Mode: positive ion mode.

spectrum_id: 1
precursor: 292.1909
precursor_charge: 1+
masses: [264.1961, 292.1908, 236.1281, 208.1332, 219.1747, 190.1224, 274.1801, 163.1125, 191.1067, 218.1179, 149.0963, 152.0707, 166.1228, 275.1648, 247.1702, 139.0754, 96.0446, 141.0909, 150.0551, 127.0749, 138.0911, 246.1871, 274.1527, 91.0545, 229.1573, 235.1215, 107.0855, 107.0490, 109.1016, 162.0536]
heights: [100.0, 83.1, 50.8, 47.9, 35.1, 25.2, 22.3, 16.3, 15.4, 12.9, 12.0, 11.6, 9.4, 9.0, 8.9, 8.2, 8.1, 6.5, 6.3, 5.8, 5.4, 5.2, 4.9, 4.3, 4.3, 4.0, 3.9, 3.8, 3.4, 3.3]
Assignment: Likely formula C17H25NO3 ([M+H]+, ion C17H26NO3+). Eluted at 8.5 min.
Fragment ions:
- 91.0545 C7H7+
- 96.0446 C5H6NO+ loss of C12H20O2
- 127.0749 C7H11O2+ loss of C10H15NO
- 138.0911 C8H12NO+ loss of C9H14O2
- 139.0754 C8H11O2+ loss of C9H15NO
- 141.0909 C8H13O2+ loss of C9H13NO
- 149.0963 C10H13O+ loss of C7H13NO2
- 150.0551 C8H8NO2+ loss of C9H18O
- 152.0707 C8H10NO2+ loss of C9H16O
- 163.1125 C11H15O+ loss of C6H11NO2
- 166.1228 C10H16NO+ loss of C7H10O2
- 190.1224 C12H16NO+ loss of C5H10O2
- 191.1067 C12H15O2+ loss of C5H11NO
- 208.1332 C12H18NO2+ loss of C5H8O
- 218.1179 C13H16NO2+ loss of C4H10O
- 219.1747 C15H23O+ loss of C2H3NO2
- 236.1281 C13H18NO3+ loss of C4H8
- 247.1702 C16H23O2+ loss of CH3NO
- 264.1961 C16H26NO2+ loss of CO
- 274.1801 C17H24NO2+ loss of H2O
- 275.1648 C17H23O3+ loss of NH3
- 292.1908 C17H26NO3+ precursor

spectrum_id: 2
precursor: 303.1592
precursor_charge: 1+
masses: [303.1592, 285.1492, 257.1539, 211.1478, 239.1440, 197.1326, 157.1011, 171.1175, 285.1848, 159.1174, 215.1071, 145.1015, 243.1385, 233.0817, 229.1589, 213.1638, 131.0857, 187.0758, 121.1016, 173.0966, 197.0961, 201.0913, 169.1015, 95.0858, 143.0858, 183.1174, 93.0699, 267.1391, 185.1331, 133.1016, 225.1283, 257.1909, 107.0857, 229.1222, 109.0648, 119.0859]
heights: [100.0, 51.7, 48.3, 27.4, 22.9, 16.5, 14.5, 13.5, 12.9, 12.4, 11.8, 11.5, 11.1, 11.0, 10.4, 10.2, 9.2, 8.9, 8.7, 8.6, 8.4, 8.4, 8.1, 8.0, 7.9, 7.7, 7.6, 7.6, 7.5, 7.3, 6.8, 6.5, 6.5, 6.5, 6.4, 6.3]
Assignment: Ion formula C18H23O4+; adduct and structure open. Eluted at 8.6 min.
Fragment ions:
- 93.0699 C7H9+
- 95.0858 C7H11+
- 107.0857 C8H11+ loss of C10H12O4
- 109.0648 C7H9O+ loss of C11H14O3
- 119.0859 C9H11+ loss of C9H12O4
- 121.1016 C9H13+ loss of C9H10O4
- 131.0857 C10H11+ loss of C8H12O4
- 133.1016 C10H13+ loss of C8H10O4
- 143.0858 C11H11+ loss of C7H12O4
- 145.1015 C11H13+ loss of C7H10O4
- 157.1011 C12H13+ loss of C6H10O4
- 159.1174 C12H15+ loss of C6H8O4
- 169.1015 C13H13+ loss of C5H10O4
- 171.1175 C13H15+ loss of C5H8O4
- 173.0966 C12H13O+ loss of C6H10O3
- 183.1174 C14H15+ loss of C4H8O4
- 185.1331 C14H17+ loss of C4H6O4
- 187.0758 C12H11O2+ loss of C6H12O2
- 197.0961 C14H13O+ loss of C4H10O3
- 197.1326 C15H17+ loss of C3H6O4
- 201.0913 C13H13O2+ loss of C5H10O2
- 211.1478 C16H19+ loss of C2H4O4
- 213.1638 C16H21+ loss of C2H2O4
- 215.1071 C14H15O2+ loss of C4H8O2
- 225.1283 C16H17O+ loss of C2H6O3
- 229.1222 C15H17O2+ loss of C3H6O2
- 229.1589 C16H21O+ loss of C2H2O3
- 233.0817 C13H13O4+ loss of C5H10
- 239.1440 C17H19O+ loss of CH2O2 + H2O
- 243.1385 C16H19O2+ loss of C2H4O2
- 257.1539 C17H21O2+ loss of CH2O2
- 267.1391 C18H19O2+ loss of 2 H2O
- 285.1492 C18H21O3+ loss of H2O
- 303.1592 C18H23O4+ precursor

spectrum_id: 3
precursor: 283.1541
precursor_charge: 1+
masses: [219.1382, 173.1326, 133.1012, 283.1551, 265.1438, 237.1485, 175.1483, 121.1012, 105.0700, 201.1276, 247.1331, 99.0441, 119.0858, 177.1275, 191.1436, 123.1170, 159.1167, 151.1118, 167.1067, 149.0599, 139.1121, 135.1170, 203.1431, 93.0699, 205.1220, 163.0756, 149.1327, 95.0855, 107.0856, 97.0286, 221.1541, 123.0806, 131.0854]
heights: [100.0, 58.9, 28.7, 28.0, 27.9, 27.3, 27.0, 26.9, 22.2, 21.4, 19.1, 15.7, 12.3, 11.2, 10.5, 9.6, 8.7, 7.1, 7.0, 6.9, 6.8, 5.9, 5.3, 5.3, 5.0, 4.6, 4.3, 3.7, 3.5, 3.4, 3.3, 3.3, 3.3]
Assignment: Likely formula C15H22O5 ([M+H]+, ion C15H23O5+). Eluted at 8.4 min.
Fragment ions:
- 93.0699 C7H9+ loss of C8H14O5
- 99.0441 C5H7O2+ loss of C10H16O3
- 105.0700 C8H9+ loss of C7H14O5
- 119.0858 C9H11+ loss of C6H12O5
- 121.1012 C9H13+ loss of C6H10O5
- 123.1170 C9H15+ loss of C6H8O5
- 133.1012 C10H13+ loss of C5H10O5
- 135.1170 C10H15+ loss of C5H8O5
- 139.1121 C9H15O+ loss of C6H8O4
- 149.0599 C9H9O2+ loss of C6H14O3
- 149.1327 C11H17+ loss of C4H6O5
- 151.1118 C10H15O+ loss of C5H8O4
- 159.1167 C12H15+ loss of C3H8O5
- 163.0756 C10H11O2+ loss of C5H12O3
- 167.1067 C10H15O2+ loss of C5H8O3
- 173.1326 C13H17+ loss of C2H6O5
- 175.1483 C13H19+ loss of C2H4O5
- 177.1275 C12H17O+ loss of C3H6O4
- 191.1436 C13H19O+ loss of C2H4O4
- 201.1276 C14H17O+ loss of CH6O4
- 203.1431 C14H19O+ loss of CH4O4
- 205.1220 C13H17O2+ loss of C2H6O3
- 219.1382 C14H19O2+ loss of CH2O2 + H2O
- 237.1485 C14H21O3+ loss of CH2O2
- 247.1331 C15H19O3+ loss of 2 H2O
- 265.1438 C15H21O4+ loss of H2O
- 283.1551 C15H23O5+ precursor

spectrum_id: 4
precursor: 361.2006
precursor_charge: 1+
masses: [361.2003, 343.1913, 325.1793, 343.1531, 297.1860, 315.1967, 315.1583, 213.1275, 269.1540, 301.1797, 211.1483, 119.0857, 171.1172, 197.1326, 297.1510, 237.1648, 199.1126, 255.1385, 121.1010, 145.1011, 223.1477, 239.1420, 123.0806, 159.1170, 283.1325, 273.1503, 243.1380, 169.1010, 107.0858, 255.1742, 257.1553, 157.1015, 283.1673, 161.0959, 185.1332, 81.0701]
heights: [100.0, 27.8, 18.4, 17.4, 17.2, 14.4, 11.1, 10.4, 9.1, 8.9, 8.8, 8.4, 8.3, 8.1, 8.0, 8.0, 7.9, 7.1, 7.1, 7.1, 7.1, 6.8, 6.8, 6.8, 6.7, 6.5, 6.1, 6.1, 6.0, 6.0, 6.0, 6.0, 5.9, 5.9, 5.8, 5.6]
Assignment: Ion formula C21H29O5+; adduct and structure open. Eluted at 8.3 min.
Fragment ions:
- 81.0701 C6H9+
- 107.0858 C8H11+
- 119.0857 C9H11+
- 121.1010 C9H13+
- 123.0806 C8H11O+
- 145.1011 C11H13+
- 157.1015 C12H13+
- 159.1170 C12H15+
- 161.0959 C11H13O+
- 169.1010 C13H13+ loss of C8H16O5
- 171.1172 C13H15+ loss of C8H14O5
- 185.1332 C14H17+ loss of C7H12O5
- 197.1326 C15H17+ loss of C6H12O5
- 199.1126 C14H15O+ loss of C7H14O4
- 211.1483 C16H19+ loss of C5H10O5
- 213.1275 C15H17O+ loss of C6H12O4
- 223.1477 C17H19+ loss of C4H10O5
- 237.1648 C18H21+ loss of C3H8O5
- 243.1380 C16H19O2+ loss of C5H10O3
- 255.1385 C17H19O2+ loss of C4H10O3
- 255.1742 C18H23O+ loss of C3H6O4
- 269.1540 C18H21O2+ loss of C3H8O3
- 283.1325 C18H19O3+ loss of C3H10O2
- 297.1860 C20H25O2+ loss of CH2O2 + H2O
- 301.1797 C19H25O3+ loss of C2H4O2
- 315.1583 C19H23O4+ loss of C2H6O
- 315.1967 C20H27O3+ loss of CH2O2
- 325.1793 C21H25O3+ loss of 2 H2O
- 343.1913 C21H27O4+ loss of H2O
- 361.2003 C21H29O5+ precursor

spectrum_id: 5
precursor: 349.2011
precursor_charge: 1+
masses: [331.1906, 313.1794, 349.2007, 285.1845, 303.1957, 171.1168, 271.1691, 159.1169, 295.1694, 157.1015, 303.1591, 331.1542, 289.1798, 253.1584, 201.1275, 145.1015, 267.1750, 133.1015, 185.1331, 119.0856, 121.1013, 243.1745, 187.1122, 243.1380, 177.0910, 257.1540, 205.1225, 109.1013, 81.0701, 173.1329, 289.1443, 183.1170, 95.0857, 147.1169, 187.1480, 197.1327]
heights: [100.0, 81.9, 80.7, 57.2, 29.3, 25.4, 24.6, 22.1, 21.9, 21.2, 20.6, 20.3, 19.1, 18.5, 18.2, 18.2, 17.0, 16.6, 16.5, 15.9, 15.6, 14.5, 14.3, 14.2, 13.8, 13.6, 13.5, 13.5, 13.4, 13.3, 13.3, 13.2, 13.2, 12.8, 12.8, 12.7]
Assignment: Likely formula C20H28O5 ([M+H]+, ion C20H29O5+). Eluted at 8.4 min.
Fragment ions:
- 81.0701 C6H9+
- 95.0857 C7H11+
- 109.1013 C8H13+
- 119.0856 C9H11+
- 121.1013 C9H13+
- 133.1015 C10H13+
- 145.1015 C11H13+
- 147.1169 C11H15+
- 157.1015 C12H13+ loss of C8H16O5
- 159.1169 C12H15+ loss of C8H14O5
- 171.1168 C13H15+ loss of C7H14O5
- 173.1329 C13H17+ loss of C7H12O5
- 177.0910 C11H13O2+ loss of C9H16O3
- 183.1170 C14H15+ loss of C6H14O5
- 185.1331 C14H17+ loss of C6H12O5
- 187.1122 C13H15O+ loss of C7H14O4
- 187.1480 C14H19+ loss of C6H10O5
- 197.1327 C15H17+ loss of C5H12O5
- 201.1275 C14H17O+ loss of C6H12O4
- 205.1225 C13H17O2+ loss of C7H12O3
- 243.1380 C16H19O2+ loss of C4H10O3
- 243.1745 C17H23O+ loss of C3H6O4
- 253.1584 C18H21O+ loss of C2H8O4
- 257.1540 C17H21O2+ loss of C3H8O3
- 267.1750 C19H23O+ loss of CH6O4
- 271.1691 C18H23O2+ loss of C2H6O3
- 285.1845 C19H25O2+ loss of CH2O2 + H2O
- 289.1443 C17H21O4+ loss of C3H8O
- 289.1798 C18H25O3+ loss of C2H4O2
- 295.1694 C20H23O2+ loss of 3 H2O
- 303.1591 C18H23O4+ loss of C2H6O
- 303.1957 C19H27O3+ loss of CH2O2
- 313.1794 C20H25O3+ loss of 2 H2O
- 331.1906 C20H27O4+ loss of H2O
- 349.2007 C20H29O5+ precursor

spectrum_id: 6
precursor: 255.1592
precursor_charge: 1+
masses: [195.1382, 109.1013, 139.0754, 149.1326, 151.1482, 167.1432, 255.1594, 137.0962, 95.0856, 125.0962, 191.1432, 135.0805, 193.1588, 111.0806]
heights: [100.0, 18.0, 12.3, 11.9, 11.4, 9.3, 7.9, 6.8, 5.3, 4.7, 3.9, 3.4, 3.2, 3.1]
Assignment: Ion formula C14H23O4+; adduct and structure open. Eluted at 8.5 min.
Fragment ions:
- 95.0856 C7H11+ loss of C7H12O4
- 109.1013 C8H13+ loss of C6H10O4
- 125.0962 C8H13O+ loss of C6H10O3
- 137.0962 C9H13O+ loss of C5H10O3
- 139.0754 C8H11O2+ loss of C6H12O2
- 149.1326 C11H17+ loss of C3H6O4
- 151.1482 C11H19+ loss of C3H4O4
- 167.1432 C11H19O+ loss of C3H4O3
- 195.1382 C12H19O2+ loss of C2H4O2
- 255.1594 C14H23O4+ precursor

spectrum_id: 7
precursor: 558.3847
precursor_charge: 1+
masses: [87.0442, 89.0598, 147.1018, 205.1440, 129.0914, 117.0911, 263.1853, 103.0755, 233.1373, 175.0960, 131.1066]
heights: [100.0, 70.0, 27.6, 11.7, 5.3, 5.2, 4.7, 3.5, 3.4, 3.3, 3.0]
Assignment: Likely formula C26H52O11 ([M+NH4]+, ion C26H56NO11+). Class: Organooxygen compounds. Eluted at 8.6 min.
Fragment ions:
- 87.0442 C4H7O2+
- 89.0598 C4H9O2+
- 117.0911 C6H13O2+
- 129.0914 C7H13O2+
- 147.1018 C7H15O3+
- 205.1440 C10H21O4+
- 263.1853 C13H27O5+

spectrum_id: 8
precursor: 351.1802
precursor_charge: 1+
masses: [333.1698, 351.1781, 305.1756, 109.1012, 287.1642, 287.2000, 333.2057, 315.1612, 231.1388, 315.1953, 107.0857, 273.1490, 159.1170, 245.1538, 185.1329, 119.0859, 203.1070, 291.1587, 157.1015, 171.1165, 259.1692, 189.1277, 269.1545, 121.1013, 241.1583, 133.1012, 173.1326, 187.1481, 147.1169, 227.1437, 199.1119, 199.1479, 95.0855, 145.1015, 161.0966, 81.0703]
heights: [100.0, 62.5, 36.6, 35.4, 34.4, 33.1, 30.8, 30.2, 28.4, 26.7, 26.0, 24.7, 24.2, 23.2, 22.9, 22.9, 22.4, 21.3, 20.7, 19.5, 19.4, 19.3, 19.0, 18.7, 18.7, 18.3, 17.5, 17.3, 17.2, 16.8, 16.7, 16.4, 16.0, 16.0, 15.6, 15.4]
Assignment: Not annotated. Eluted at 8.2 min.

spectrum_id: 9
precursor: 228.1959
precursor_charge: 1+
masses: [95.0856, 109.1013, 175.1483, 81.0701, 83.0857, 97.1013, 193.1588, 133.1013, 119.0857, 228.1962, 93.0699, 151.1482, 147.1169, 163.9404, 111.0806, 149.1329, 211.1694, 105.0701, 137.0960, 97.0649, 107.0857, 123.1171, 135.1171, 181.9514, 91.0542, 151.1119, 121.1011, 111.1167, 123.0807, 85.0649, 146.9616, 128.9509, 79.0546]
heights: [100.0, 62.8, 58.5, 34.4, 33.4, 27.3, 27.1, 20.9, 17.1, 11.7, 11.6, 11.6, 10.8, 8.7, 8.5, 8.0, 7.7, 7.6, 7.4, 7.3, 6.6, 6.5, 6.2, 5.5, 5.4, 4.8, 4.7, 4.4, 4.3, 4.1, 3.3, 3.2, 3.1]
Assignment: Ion formula C13H26NO2+; adduct and structure open. Class: Fatty Acyls. Eluted at 8.3 min.
Fragment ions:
- 81.0701 C6H9+ loss of C7H17NO2
- 83.0857 C6H11+ loss of C7H15NO2
- 85.0649 C5H9O+ loss of C8H17NO
- 91.0542 C7H7+ loss of C6H19NO2
- 93.0699 C7H9+ loss of C6H17NO2
- 95.0856 C7H11+ loss of C6H15NO2
- 97.0649 C6H9O+ loss of C7H17NO
- 97.1013 C7H13+ loss of C6H13NO2
- 105.0701 C8H9+ loss of C5H17NO2
- 107.0857 C8H11+ loss of C5H15NO2
- 109.1013 C8H13+ loss of C5H13NO2
- 111.0806 C7H11O+ loss of C6H15NO
- 111.1167 C8H15+ loss of C5H11NO2
- 119.0857 C9H11+ loss of C4H15NO2
- 121.1011 C9H13+ loss of C4H13NO2
- 123.0807 C8H11O+ loss of C5H15NO
- 123.1171 C9H15+ loss of C4H11NO2
- 133.1013 C10H13+ loss of C3H13NO2
- 135.1171 C10H15+ loss of C3H11NO2
- 147.1169 C11H15+ loss of C2H11NO2
- 149.1329 C11H17+ loss of C2H9NO2
- 151.1119 C10H15O+ loss of C3H11NO
- 151.1482 C11H19+ loss of C2H7NO2
- 175.1483 C13H19+ loss of 2 H2O + NH3
- 193.1588 C13H21O+ loss of H2O + NH3
- 211.1694 C13H23O2+ loss of NH3
- 228.1962 C13H26NO2+ precursor

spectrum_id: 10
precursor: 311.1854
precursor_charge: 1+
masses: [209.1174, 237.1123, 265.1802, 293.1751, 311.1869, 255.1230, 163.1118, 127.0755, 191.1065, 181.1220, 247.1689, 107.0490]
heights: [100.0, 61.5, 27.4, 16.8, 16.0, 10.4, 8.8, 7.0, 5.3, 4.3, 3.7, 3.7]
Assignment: Ion formula C17H27O5+; adduct and structure open. Eluted at 8.5 min.
Fragment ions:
- 127.0755 C7H11O2+ loss of C10H16O3
- 163.1118 C11H15O+ loss of C6H12O4
- 181.1220 C11H17O2+ loss of C6H10O3
- 191.1065 C12H15O2+ loss of C5H12O3
- 209.1174 C12H17O3+ loss of C5H10O2
- 237.1123 C13H17O4+ loss of C4H10O
- 255.1230 C13H19O5+ loss of C4H8
- 265.1802 C16H25O3+ loss of CH2O2
- 293.1751 C17H25O4+ loss of H2O
- 311.1869 C17H27O5+ precursor

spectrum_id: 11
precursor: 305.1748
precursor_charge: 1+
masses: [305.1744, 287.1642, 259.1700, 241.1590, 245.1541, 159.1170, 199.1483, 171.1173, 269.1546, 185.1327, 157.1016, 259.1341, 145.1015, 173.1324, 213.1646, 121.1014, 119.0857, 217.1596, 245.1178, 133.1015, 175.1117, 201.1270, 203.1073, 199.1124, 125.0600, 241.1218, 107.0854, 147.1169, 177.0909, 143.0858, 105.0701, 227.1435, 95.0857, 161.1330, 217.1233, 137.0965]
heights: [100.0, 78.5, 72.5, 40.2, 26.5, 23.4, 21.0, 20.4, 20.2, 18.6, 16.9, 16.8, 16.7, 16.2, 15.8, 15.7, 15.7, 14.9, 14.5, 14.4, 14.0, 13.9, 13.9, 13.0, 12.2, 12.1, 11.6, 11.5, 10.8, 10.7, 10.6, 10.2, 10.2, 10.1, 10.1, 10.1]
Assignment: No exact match. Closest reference: Psilostachyin B, C=C1C(=O)OC2C1CCC(C)=C1CCC(=O)OC12C ([M+H]+ 263.1278), shifted by +42.0470 (+C3H6). So [M+H]+ of C18H24O4. The scaffold is a hypothesis. Eluted at 8.5 min.
Fragment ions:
- 105.0701 C8H9+
- 107.0854 C8H11+ loss of C10H14O4
- 119.0857 C9H11+ loss of C9H14O4
- 121.1014 C9H13+ loss of C9H12O4
- 133.1015 C10H13+ loss of C8H12O4
- 137.0965 C9H13O+ loss of C9H12O3
- 143.0858 C11H11+ loss of C7H14O4
- 145.1015 C11H13+ loss of C7H12O4
- 147.1169 C11H15+ loss of C7H10O4
- 157.1016 C12H13+ loss of C6H12O4
- 159.1170 C12H15+ loss of C6H10O4
- 161.1330 C12H17+ loss of C6H8O4
- 171.1173 C13H15+ loss of C5H10O4
- 173.1324 C13H17+ loss of C5H8O4
- 175.1117 C12H15O+ loss of C6H10O3
- 185.1327 C14H17+ loss of C4H8O4
- 199.1124 C14H15O+ loss of C4H10O3
- 199.1483 C15H19+ loss of C3H6O4
- 201.1270 C14H17O+ loss of C4H8O3
- 203.1073 C13H15O2+ loss of C5H10O2
- 213.1646 C16H21+ loss of C2H4O4
- 217.1233 C14H17O2+ loss of C4H8O2
- 217.1596 C15H21O+ loss of C3H4O3
- 227.1435 C16H19O+ loss of C2H6O3
- 241.1590 C17H21O+ loss of CH2O2 + H2O
- 245.1178 C15H17O3+ loss of C3H8O
- 245.1541 C16H21O2+ loss of C2H4O2
- 259.1700 C17H23O2+ loss of CH2O2
- 269.1546 C18H21O2+ loss of 2 H2O
- 287.1642 C18H23O3+ loss of H2O
- 305.1744 C18H25O4+ precursor

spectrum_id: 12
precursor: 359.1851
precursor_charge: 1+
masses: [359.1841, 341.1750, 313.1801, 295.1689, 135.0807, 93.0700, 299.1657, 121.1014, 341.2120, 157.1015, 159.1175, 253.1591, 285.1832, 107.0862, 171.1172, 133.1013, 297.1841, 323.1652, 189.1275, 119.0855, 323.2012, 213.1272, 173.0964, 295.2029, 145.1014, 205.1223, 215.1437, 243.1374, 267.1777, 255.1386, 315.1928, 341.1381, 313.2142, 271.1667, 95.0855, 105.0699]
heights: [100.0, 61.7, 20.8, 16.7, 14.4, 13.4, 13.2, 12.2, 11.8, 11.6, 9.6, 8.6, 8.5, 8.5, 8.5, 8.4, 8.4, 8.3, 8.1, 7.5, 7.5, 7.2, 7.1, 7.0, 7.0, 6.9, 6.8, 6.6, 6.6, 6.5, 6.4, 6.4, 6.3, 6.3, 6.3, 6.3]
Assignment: Ion formula C21H27O5+; adduct and structure open. Eluted at 8.6 min.
Fragment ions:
- 93.0700 C7H9+
- 95.0855 C7H11+
- 105.0699 C8H9+
- 107.0862 C8H11+
- 119.0855 C9H11+
- 121.1014 C9H13+
- 133.1013 C10H13+
- 135.0807 C9H11O+
- 145.1014 C11H13+
- 157.1015 C12H13+
- 159.1175 C12H15+
- 171.1172 C13H15+ loss of C8H12O5
- 173.0964 C12H13O+ loss of C9H14O4
- 189.1275 C13H17O+ loss of C8H10O4
- 205.1223 C13H17O2+ loss of C8H10O3
- 213.1272 C15H17O+ loss of C6H10O4
- 215.1437 C15H19O+ loss of C6H8O4
- 243.1374 C16H19O2+ loss of C5H8O3
- 253.1591 C18H21O+ loss of C3H6O4
- 255.1386 C17H19O2+ loss of C4H8O3
- 295.1689 C20H23O2+ loss of CH2O2 + H2O
- 297.1841 C20H25O2+ loss of CH2O3
- 299.1657 C19H23O3+ loss of C2H4O2
- 313.1801 C20H25O3+ loss of CH2O2
- 323.1652 C21H23O3+ loss of 2 H2O
- 341.1750 C21H25O4+ loss of H2O
- 359.1841 C21H27O5+ precursor

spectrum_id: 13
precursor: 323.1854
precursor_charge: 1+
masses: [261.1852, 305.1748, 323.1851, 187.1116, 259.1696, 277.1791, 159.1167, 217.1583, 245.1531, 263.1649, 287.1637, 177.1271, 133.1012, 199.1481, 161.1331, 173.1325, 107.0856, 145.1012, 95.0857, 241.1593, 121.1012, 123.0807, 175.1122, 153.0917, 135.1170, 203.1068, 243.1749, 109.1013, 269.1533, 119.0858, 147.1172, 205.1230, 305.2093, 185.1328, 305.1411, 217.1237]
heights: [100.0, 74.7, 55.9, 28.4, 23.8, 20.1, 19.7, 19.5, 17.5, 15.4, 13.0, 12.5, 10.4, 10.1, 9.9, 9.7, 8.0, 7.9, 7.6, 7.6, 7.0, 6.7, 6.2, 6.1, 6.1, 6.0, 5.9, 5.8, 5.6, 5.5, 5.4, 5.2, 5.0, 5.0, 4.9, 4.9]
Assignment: Likely formula C18H26O5 ([M+H]+, ion C18H27O5+). Eluted at 8.3 min.
Fragment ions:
- 95.0857 C7H11+
- 107.0856 C8H11+
- 109.1013 C8H13+
- 119.0858 C9H11+
- 121.1012 C9H13+
- 123.0807 C8H11O+
- 133.1012 C10H13+ loss of C8H14O5
- 135.1170 C10H15+ loss of C8H12O5
- 145.1012 C11H13+ loss of C7H14O5
- 147.1172 C11H15+ loss of C7H12O5
- 153.0917 C9H13O2+ loss of C9H14O3
- 159.1167 C12H15+ loss of C6H12O5
- 161.1331 C12H17+ loss of C6H10O5
- 173.1325 C13H17+ loss of C5H10O5
- 175.1122 C12H15O+ loss of C6H12O4
- 177.1271 C12H17O+ loss of C6H10O4
- 185.1328 C14H17+ loss of C4H10O5
- 187.1116 C13H15O+ loss of C5H12O4
- 199.1481 C15H19+ loss of C3H8O5
- 203.1068 C13H15O2+ loss of C5H12O3
- 205.1230 C13H17O2+ loss of C5H10O3
- 217.1583 C15H21O+ loss of C3H6O4
- 241.1593 C17H21O+ loss of CH6O4
- 243.1749 C17H23O+ loss of CH4O4
- 245.1531 C16H21O2+ loss of C2H6O3
- 259.1696 C17H23O2+ loss of CH2O2 + H2O
- 261.1852 C17H25O2+ loss of CH2O3
- 263.1649 C16H23O3+ loss of C2H4O2
- 269.1533 C18H21O2+ loss of 3 H2O
- 277.1791 C17H25O3+ loss of CH2O2
- 287.1637 C18H23O3+ loss of 2 H2O
- 305.1748 C18H25O4+ loss of H2O
- 323.1851 C18H27O5+ precursor

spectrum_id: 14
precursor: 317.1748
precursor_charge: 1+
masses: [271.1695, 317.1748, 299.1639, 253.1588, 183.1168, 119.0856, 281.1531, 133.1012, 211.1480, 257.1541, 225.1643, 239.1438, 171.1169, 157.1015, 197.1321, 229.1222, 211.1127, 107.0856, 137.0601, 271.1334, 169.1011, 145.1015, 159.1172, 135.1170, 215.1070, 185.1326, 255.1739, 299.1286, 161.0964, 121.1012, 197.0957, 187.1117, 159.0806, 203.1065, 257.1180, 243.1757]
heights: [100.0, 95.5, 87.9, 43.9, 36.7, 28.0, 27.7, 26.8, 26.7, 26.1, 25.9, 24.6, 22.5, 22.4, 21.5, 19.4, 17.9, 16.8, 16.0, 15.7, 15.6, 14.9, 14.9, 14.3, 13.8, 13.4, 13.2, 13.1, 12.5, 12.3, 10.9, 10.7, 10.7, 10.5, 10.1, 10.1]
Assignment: Ion formula C19H25O4+; adduct and structure open. Eluted at 8.2 min.
Fragment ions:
- 107.0856 C8H11+
- 119.0856 C9H11+ loss of C10H14O4
- 121.1012 C9H13+ loss of C10H12O4
- 133.1012 C10H13+ loss of C9H12O4
- 135.1170 C10H15+ loss of C9H10O4
- 137.0601 C8H9O2+ loss of C11H16O2
- 145.1015 C11H13+ loss of C8H12O4
- 157.1015 C12H13+ loss of C7H12O4
- 159.0806 C11H11O+ loss of C8H14O3
- 159.1172 C12H15+ loss of C7H10O4
- 161.0964 C11H13O+ loss of C8H12O3
- 169.1011 C13H13+ loss of C6H12O4
- 171.1169 C13H15+ loss of C6H10O4
- 183.1168 C14H15+ loss of C5H10O4
- 185.1326 C14H17+ loss of C5H8O4
- 187.1117 C13H15O+ loss of C6H10O3
- 197.0957 C14H13O+ loss of C5H12O3
- 197.1321 C15H17+ loss of C4H8O4
- 203.1065 C13H15O2+ loss of C6H10O2
- 211.1127 C15H15O+ loss of C4H10O3
- 211.1480 C16H19+ loss of C3H6O4
- 215.1070 C14H15O2+ loss of C5H10O2
- 225.1643 C17H21+ loss of C2H4O4
- 229.1222 C15H17O2+ loss of C4H8O2
- 239.1438 C17H19O+ loss of C2H6O3
- 253.1588 C18H21O+ loss of CH2O2 + H2O
- 255.1739 C18H23O+ loss of CH2O3
- 257.1180 C16H17O3+ loss of C3H8O
- 257.1541 C17H21O2+ loss of C2H4O2
- 271.1334 C17H19O3+ loss of C2H6O
- 271.1695 C18H23O2+ loss of CH2O2
- 281.1531 C19H21O2+ loss of 2 H2O
- 299.1639 C19H23O3+ loss of H2O
- 317.1748 C19H25O4+ precursor

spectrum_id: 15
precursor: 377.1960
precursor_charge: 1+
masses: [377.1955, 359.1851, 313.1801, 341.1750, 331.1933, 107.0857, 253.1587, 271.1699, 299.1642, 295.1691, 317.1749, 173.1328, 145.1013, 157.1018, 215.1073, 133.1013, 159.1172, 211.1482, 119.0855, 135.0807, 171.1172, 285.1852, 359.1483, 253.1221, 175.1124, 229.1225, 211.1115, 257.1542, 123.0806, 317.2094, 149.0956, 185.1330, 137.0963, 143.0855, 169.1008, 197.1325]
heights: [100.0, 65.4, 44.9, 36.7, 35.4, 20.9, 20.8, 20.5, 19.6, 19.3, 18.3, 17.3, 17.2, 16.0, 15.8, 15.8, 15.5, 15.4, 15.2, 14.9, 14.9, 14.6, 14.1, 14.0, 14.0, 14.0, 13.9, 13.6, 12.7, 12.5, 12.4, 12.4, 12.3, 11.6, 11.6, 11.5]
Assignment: Ion formula C21H29O6+; adduct and structure open. Class: Prenol lipids. Eluted at 8.3 min.
Fragment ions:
- 107.0857 C8H11+
- 119.0855 C9H11+
- 123.0806 C8H11O+
- 133.1013 C10H13+
- 135.0807 C9H11O+
- 137.0963 C9H13O+
- 143.0855 C11H11+
- 145.1013 C11H13+
- 149.0956 C10H13O+
- 157.1018 C12H13+
- 159.1172 C12H15+
- 169.1008 C13H13+
- 171.1172 C13H15+
- 173.1328 C13H17+
- 175.1124 C12H15O+
- 185.1330 C14H17+ loss of C7H12O6
- 197.1325 C15H17+ loss of C6H12O6
- 211.1115 C15H15O+ loss of C6H14O5
- 211.1482 C16H19+ loss of C5H10O6
- 215.1073 C14H15O2+ loss of C7H14O4
- 229.1225 C15H17O2+ loss of C6H12O4
- 253.1587 C18H21O+ loss of C3H8O5
- 257.1542 C17H21O2+ loss of C4H8O4
- 271.1699 C18H23O2+ loss of C3H6O4
- 285.1852 C19H25O2+ loss of C2H4O4
- 295.1691 C20H23O2+ loss of CH6O4
- 299.1642 C19H23O3+ loss of C2H6O3
- 313.1801 C20H25O3+ loss of CH2O2 + H2O
- 317.1749 C19H25O4+ loss of C2H4O2
- 341.1750 C21H25O4+ loss of 2 H2O
- 359.1851 C21H27O5+ loss of H2O
- 377.1955 C21H29O6+ precursor

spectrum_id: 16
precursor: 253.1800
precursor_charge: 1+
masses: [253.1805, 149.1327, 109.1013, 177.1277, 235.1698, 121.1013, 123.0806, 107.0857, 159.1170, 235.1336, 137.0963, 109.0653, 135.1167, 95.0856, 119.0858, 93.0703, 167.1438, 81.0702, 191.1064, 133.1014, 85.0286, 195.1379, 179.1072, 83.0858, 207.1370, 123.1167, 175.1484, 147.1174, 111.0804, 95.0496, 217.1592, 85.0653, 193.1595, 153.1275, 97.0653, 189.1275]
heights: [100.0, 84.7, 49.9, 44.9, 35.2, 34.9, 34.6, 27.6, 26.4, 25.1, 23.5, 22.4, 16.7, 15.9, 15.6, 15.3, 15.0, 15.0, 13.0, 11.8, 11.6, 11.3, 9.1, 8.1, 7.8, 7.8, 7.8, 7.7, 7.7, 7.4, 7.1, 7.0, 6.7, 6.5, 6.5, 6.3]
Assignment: Likely formula C15H24O3 ([M+H]+, ion C15H25O3+). Eluted at 8.5 min.
Fragment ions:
- 81.0702 C6H9+ loss of C9H16O3
- 83.0858 C6H11+ loss of C9H14O3
- 85.0286 C4H5O2+ loss of C11H20O
- 85.0653 C5H9O+ loss of C10H16O2
- 93.0703 C7H9+ loss of C8H16O3
- 95.0496 C6H7O+ loss of C9H18O2
- 95.0856 C7H11+ loss of C8H14O3
- 97.0653 C6H9O+ loss of C9H16O2
- 107.0857 C8H11+ loss of C7H14O3
- 109.0653 C7H9O+ loss of C8H16O2
- 109.1013 C8H13+ loss of C7H12O3
- 111.0804 C7H11O+ loss of C8H14O2
- 119.0858 C9H11+ loss of C6H14O3
- 121.1013 C9H13+ loss of C6H12O3
- 123.0806 C8H11O+ loss of C7H14O2
- 123.1167 C9H15+ loss of C6H10O3
- 133.1014 C10H13+ loss of C5H12O3
- 135.1167 C10H15+ loss of C5H10O3
- 137.0963 C9H13O+ loss of C6H12O2
- 147.1174 C11H15+ loss of C4H10O3
- 149.1327 C11H17+ loss of C4H8O3
- 153.1275 C10H17O+ loss of C5H8O2
- 159.1170 C12H15+ loss of C3H10O3
- 167.1438 C11H19O+ loss of C4H6O2
- 175.1484 C13H19+ loss of C2H6O3
- 177.1277 C12H17O+ loss of C3H8O2
- 179.1072 C11H15O2+ loss of C4H10O
- 189.1275 C13H17O+ loss of C2H8O2
- 191.1064 C12H15O2+ loss of C3H10O
- 193.1595 C13H21O+ loss of C2H4O2
- 195.1379 C12H19O2+ loss of C3H6O
- 217.1592 C15H21O+ loss of 2 H2O
- 235.1698 C15H23O2+ loss of H2O
- 253.1805 C15H25O3+ precursor

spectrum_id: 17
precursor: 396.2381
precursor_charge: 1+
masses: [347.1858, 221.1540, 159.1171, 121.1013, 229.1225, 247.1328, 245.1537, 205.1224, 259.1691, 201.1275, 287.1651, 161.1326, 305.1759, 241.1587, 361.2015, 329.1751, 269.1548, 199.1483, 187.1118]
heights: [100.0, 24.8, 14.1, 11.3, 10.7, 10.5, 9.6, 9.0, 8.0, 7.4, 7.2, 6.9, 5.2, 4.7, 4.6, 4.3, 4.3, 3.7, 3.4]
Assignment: Likely formula C21H30O6 ([M+NH4]+, ion C21H34NO6+). Eluted at 8.6 min.
Fragment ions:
- 121.1013 C9H13+
- 159.1171 C12H15+
- 161.1326 C12H17+
- 201.1275 C14H17O+ loss of C7H17NO5
- 205.1224 C13H17O2+ loss of C8H17NO4
- 221.1540 C14H21O2+ loss of C7H13NO4
- 245.1537 C16H21O2+ loss of C5H13NO4
- 247.1328 C15H19O3+ loss of C6H15NO3
- 259.1691 C17H23O2+ loss of C4H11NO4
- 269.1548 C18H21O2+ loss of C3H13NO4
- 287.1651 C18H23O3+ loss of C3H11NO3
- 305.1759 C18H25O4+ loss of C3H9NO2
- 329.1751 C20H25O4+ loss of CH9NO2
- 347.1858 C20H27O5+ loss of CH7NO
- 361.2015 C21H29O5+ loss of H2O + NH3

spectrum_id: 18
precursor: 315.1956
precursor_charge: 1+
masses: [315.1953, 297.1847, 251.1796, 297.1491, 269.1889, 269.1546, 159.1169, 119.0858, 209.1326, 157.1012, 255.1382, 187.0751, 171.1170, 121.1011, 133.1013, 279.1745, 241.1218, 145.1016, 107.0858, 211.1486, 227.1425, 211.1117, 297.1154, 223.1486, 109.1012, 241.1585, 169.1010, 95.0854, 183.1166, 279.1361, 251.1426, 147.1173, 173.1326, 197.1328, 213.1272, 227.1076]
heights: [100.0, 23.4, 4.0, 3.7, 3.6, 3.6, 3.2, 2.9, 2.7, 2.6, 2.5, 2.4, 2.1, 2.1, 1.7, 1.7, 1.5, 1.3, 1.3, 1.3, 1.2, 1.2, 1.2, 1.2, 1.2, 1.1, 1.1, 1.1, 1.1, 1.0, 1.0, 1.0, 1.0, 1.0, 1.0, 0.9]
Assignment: Ion formula C20H27O3+; adduct and structure open. Eluted at 8.4 min.
Fragment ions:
- 95.0854 C7H11+
- 107.0858 C8H11+
- 109.1012 C8H13+
- 119.0858 C9H11+ loss of C11H16O3
- 121.1011 C9H13+ loss of C11H14O3
- 133.1013 C10H13+ loss of C10H14O3
- 145.1016 C11H13+ loss of C9H14O3
- 147.1173 C11H15+ loss of C9H12O3
- 157.1012 C12H13+ loss of C8H14O3
- 159.1169 C12H15+ loss of C8H12O3
- 169.1010 C13H13+ loss of C7H14O3
- 171.1170 C13H15+ loss of C7H12O3
- 173.1326 C13H17+ loss of C7H10O3
- 183.1166 C14H15+ loss of C6H12O3
- 187.0751 C12H11O2+ loss of C8H16O
- 197.1328 C15H17+ loss of C5H10O3
- 209.1326 C16H17+ loss of C4H10O3
- 211.1117 C15H15O+ loss of C5H12O2
- 211.1486 C16H19+ loss of C4H8O3
- 213.1272 C15H17O+ loss of C5H10O2
- 223.1486 C17H19+ loss of C3H8O3
- 227.1425 C16H19O+ loss of C4H8O2
- 241.1218 C16H17O2+ loss of C4H10O
- 241.1585 C17H21O+ loss of C3H6O2
- 251.1426 C18H19O+ loss of C2H8O2
- 251.1796 C19H23+ loss of CH2O2 + H2O
- 255.1382 C17H19O2+ loss of C3H8O
- 269.1546 C18H21O2+ loss of C2H6O
- 279.1745 C20H23O+ loss of 2 H2O
- 297.1847 C20H25O2+ loss of H2O
- 315.1953 C20H27O3+ precursor

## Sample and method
Source given for the study: environmental samples
Acquired on: Q Exactive
Preparation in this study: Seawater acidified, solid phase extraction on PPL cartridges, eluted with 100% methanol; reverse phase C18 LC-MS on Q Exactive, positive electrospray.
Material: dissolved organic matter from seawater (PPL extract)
Extract: solid phase extraction (PPL), methanol
Method: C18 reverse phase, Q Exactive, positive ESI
Project: Lab ETNP 2017 and 2018
MassIVE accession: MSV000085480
